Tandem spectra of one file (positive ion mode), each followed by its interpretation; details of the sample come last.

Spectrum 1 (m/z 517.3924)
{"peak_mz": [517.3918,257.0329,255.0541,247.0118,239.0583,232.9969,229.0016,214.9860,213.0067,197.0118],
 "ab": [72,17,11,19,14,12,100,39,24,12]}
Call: Unassigned. tR 464 s.

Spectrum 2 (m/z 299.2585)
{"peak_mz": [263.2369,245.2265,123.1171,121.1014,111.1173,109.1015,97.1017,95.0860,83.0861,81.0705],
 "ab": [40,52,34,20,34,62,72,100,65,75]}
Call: Ion formula C18H35O3+; adduct and structure open. tR 412 s.

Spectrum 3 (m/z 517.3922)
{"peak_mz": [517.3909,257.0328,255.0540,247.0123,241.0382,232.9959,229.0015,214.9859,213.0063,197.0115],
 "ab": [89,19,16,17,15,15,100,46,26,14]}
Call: Unknown. tR 423 s.

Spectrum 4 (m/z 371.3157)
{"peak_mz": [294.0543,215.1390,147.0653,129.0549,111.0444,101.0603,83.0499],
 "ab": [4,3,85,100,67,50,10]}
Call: [M+H]+ of C22H42O4. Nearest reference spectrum Di(2-ethylhexyl) adipate, CCCCC(CC)COC(=O)CCCCC(=O)OCC(CC)CCCC; the fit is partial, so an isomer is as likely. tR 464 s.

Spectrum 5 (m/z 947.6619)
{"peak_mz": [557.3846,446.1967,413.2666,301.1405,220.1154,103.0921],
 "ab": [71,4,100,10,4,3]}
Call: Unknown. tR 461 s.

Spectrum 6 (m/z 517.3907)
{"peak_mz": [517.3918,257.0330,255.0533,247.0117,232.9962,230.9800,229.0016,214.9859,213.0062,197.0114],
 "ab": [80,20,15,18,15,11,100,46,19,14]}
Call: Unassigned. tR 461 s.

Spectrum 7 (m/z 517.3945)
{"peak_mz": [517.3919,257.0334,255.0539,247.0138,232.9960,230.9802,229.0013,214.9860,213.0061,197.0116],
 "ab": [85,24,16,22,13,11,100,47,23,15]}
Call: Unassigned. tR 464 s.

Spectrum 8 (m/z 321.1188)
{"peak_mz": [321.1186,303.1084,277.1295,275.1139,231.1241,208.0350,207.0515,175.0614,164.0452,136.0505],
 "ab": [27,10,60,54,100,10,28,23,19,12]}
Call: C14H17N4O5+; most likely C14H16N4O5 as [M+H]+. No structure assigned. tR 433 s.

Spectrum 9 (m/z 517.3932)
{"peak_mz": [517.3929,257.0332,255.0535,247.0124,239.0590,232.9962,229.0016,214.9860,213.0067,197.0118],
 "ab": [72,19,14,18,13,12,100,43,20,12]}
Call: No annotation. tR 496 s.

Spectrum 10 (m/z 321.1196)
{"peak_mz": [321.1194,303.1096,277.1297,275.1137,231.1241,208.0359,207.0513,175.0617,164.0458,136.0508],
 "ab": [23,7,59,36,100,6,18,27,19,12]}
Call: C14H17N4O5+; most likely C14H16N4O5 as [M+H]+. No structure assigned. Class: Carboxylic acids and derivatives. tR 488 s.

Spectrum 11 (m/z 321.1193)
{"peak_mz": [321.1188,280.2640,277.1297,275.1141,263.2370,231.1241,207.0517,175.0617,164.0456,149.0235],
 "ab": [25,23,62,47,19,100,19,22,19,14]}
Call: C14H17N4O5+; most likely C14H16N4O5 as [M+H]+. No structure assigned. tR 419 s.

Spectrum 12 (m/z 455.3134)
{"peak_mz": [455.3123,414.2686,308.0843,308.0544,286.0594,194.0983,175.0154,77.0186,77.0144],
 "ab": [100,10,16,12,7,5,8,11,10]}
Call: No confident match or formula. tR 497 s.

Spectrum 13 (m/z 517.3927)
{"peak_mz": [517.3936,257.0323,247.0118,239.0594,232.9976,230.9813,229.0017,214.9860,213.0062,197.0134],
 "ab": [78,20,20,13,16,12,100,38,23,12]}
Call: Unknown. tR 475 s.

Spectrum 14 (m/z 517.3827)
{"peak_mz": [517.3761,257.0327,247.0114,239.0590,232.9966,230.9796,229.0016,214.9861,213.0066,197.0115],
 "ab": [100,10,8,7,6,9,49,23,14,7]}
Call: Unassigned. tR 413 s.

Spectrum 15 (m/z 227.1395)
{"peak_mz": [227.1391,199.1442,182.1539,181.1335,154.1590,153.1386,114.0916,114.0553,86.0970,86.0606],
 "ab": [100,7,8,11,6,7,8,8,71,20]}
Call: C11H19N2O3+; most likely C11H18N2O3 as [M+H]+. No structure assigned. Class: Carboxylic acids and derivatives. tR 396 s.
Chance of each structure for C11H18N2O3 [M+H]+: 0.15 cyclo(L-Leu-L-4-Hyp), CC(C)CC1NC(=O)C2CC(O)CN2C1=O; 0.11 CC(C)CC1NC(=O)C2C(O)CCN2C1=O; 0.06 CCC(C)C1NC(=O)C2CC(O)CN2C1=O; 0.04 CCC(C)C1NC(=O)C2C(O)CCN2C1=O; 0.03 CC(C)CC1N=C(O)C2CCC(O)N2C1=O; 0.61 other

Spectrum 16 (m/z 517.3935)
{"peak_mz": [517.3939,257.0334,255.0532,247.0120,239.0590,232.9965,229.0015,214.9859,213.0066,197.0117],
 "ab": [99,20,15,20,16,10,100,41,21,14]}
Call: Unknown. tR 454 s.

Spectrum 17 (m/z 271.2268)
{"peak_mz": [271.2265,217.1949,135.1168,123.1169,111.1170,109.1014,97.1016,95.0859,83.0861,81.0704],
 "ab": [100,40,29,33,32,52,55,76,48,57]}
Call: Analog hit: 12-Hydroxy lauric acid | O=C(O)CCCCCCCCCCCO | [M+H]+ | delta +54.0470 | +C4H6. So [M+H]+ of C16H30O3. The link is tentative. tR 394 s.

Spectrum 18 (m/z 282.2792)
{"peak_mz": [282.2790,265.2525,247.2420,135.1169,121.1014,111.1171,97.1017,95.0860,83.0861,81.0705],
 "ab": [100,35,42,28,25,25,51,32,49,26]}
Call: FA 18:1 amide, C18H35NO, [M+H]+ (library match). tR 431 s.

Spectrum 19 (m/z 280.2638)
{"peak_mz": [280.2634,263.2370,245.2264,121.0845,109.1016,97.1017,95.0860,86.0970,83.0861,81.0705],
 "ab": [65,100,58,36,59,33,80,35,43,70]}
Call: Ion formula C18H34NO+; adduct and structure open. tR 420 s.

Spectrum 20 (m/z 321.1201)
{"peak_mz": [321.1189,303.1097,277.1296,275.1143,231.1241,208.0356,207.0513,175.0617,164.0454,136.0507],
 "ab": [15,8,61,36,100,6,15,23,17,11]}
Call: C14H17N4O5+; most likely C14H16N4O5 as [M+H]+. No structure assigned. tR 494 s.

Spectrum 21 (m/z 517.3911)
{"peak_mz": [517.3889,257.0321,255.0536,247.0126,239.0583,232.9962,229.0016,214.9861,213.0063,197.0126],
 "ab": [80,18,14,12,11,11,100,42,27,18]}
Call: No confident match or formula. tR 444 s.

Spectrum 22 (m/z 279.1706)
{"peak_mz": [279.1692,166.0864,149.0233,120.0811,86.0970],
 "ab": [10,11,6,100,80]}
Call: Ion formula C15H23N2O3+; adduct and structure open. Possibly formed in the source. tR 428 s.

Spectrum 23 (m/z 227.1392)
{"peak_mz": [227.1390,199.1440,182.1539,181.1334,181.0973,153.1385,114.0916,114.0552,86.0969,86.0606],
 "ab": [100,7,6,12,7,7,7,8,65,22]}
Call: C11H19N2O3+; most likely C11H18N2O3 as [M+H]+. No structure assigned. Class: Carboxylic acids and derivatives. tR 402 s.
Chance of each structure for C11H18N2O3 [M+H]+: 0.15 cyclo(L-Leu-L-4-Hyp), CC(C)CC1NC(=O)C2CC(O)CN2C1=O; 0.11 CC(C)CC1NC(=O)C2C(O)CCN2C1=O; 0.06 CCC(C)C1NC(=O)C2CC(O)CN2C1=O; 0.04 CCC(C)C1NC(=O)C2C(O)CCN2C1=O; 0.03 CC(C)CC1N=C(O)C2CCC(O)N2C1=O; 0.61 other

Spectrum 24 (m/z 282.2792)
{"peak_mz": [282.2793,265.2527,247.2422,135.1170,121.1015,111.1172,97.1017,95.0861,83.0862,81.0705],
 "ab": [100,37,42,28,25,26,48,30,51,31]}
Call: [M+H]+ of FA 18:1 amide, C18H35NO; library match, given at the level the spectrum supports. tR 436 s.

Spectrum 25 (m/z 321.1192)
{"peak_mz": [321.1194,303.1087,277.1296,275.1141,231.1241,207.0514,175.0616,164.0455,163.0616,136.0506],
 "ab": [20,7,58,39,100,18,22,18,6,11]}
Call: C14H17N4O5+; most likely C14H16N4O5 as [M+H]+. No structure assigned. tR 472 s.

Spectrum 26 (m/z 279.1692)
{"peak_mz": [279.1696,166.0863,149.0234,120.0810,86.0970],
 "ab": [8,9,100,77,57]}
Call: C15H23N2O3+; most likely C15H22N2O3 as [M+H]+. No structure assigned. Class: Carboxylic acids and derivatives. tR 407 s.
Chance of each structure for C15H22N2O3 [M+H]+: 0.05 H-Leu-Phe-OH, CC(C)CC(N)C(=O)NC(Cc1ccccc1)C(=O)O; 0.05 H-Phe-Leu-OH, CC(C)CC(NC(=O)C(N)Cc1ccccc1)C(=O)O; 0.90 other

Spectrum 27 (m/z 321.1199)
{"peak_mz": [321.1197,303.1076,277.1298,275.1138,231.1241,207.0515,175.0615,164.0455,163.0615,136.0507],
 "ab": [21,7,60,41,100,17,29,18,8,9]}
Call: C14H17N4O5+; most likely C14H16N4O5 as [M+H]+. No structure assigned. tR 499 s.

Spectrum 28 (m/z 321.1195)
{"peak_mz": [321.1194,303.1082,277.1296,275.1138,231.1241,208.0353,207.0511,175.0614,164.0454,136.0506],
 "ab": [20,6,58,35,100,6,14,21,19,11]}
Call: C14H17N4O5+; most likely C14H16N4O5 as [M+H]+. No structure assigned. tR 477 s.

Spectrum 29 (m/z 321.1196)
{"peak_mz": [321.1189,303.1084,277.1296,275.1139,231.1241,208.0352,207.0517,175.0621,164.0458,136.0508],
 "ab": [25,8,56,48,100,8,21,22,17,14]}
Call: C14H17N4O5+; most likely C14H16N4O5 as [M+H]+. No structure assigned. Class: Carboxylic acids and derivatives. tR 466 s.

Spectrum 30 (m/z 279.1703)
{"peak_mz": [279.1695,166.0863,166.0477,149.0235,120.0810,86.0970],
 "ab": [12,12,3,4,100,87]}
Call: Ion formula C15H23N2O3+; adduct and structure open. Class: Carboxylic acids and derivatives. Possibly formed in the source. tR 433 s.

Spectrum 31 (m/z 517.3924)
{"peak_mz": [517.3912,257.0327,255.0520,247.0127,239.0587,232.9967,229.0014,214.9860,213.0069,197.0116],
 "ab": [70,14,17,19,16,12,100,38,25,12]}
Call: No confident match or formula. tR 480 s.

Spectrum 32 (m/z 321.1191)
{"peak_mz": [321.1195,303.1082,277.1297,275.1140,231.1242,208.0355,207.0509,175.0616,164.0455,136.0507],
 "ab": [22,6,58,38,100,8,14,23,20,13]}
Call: C14H17N4O5+; most likely C14H16N4O5 as [M+H]+. No structure assigned. Class: Carboxylic acids and derivatives. tR 483 s.

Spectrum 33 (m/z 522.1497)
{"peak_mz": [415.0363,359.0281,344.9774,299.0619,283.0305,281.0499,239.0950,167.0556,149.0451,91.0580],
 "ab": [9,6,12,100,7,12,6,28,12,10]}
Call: Not annotated. tR 481 s.

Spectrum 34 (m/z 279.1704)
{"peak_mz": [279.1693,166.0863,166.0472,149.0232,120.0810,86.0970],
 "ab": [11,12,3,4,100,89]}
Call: Ion formula C15H23N2O3+; adduct and structure open. Possibly formed in the source. tR 438 s.

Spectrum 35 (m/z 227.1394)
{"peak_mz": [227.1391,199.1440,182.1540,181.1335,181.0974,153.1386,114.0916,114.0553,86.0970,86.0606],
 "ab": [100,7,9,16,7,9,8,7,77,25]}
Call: C11H19N2O3+; most likely C11H18N2O3 as [M+H]+. No structure assigned. tR 414 s.
Chance of each structure for C11H18N2O3 [M+H]+: 0.15 cyclo(L-Leu-L-4-Hyp), CC(C)CC1NC(=O)C2CC(O)CN2C1=O; 0.11 CC(C)CC1NC(=O)C2C(O)CCN2C1=O; 0.06 CCC(C)C1NC(=O)C2CC(O)CN2C1=O; 0.04 CCC(C)C1NC(=O)C2C(O)CCN2C1=O; 0.03 CC(C)CC1N=C(O)C2CCC(O)N2C1=O; 0.61 other

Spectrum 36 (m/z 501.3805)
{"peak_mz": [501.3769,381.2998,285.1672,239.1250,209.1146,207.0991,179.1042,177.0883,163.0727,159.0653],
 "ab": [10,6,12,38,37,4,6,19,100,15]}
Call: No annotation. tR 435 s.

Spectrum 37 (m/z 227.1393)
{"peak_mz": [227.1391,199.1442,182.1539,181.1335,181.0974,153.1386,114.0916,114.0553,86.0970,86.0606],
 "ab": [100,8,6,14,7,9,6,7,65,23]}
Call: C11H19N2O3+; most likely C11H18N2O3 as [M+H]+. No structure assigned. Class: Carboxylic acids and derivatives. tR 408 s.
Chance of each structure for C11H18N2O3 [M+H]+: 0.27 CC(C)CC1NC(=O)C2C(O)CCN2C1=O; 0.12 cyclo(L-Leu-L-4-Hyp), CC(C)CC1NC(=O)C2CC(O)CN2C1=O; 0.09 cyclo(2-Hydroxy-Pro-Leu), CC(C)CC1NC(=O)C2(O)CCCN2C1=O; 0.06 CCC(C)C1NC(=O)C2C(O)CCN2C1=O; 0.06 CC(C)CC1N=C(O)C2CCC(O)N2C1=O; 0.40 other

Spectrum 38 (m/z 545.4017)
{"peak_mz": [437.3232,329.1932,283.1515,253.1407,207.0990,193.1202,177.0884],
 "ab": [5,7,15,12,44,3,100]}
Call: Unknown. tR 451 s.

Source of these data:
Mass spectrometer: Q Exactive
Sample metadata: extract: PPL SPE, acidified to pH 2; run type: medium control; medium: iron-free medium
Project: Altermonas Iron Limiting Media Metabolomic Profling
Keywords: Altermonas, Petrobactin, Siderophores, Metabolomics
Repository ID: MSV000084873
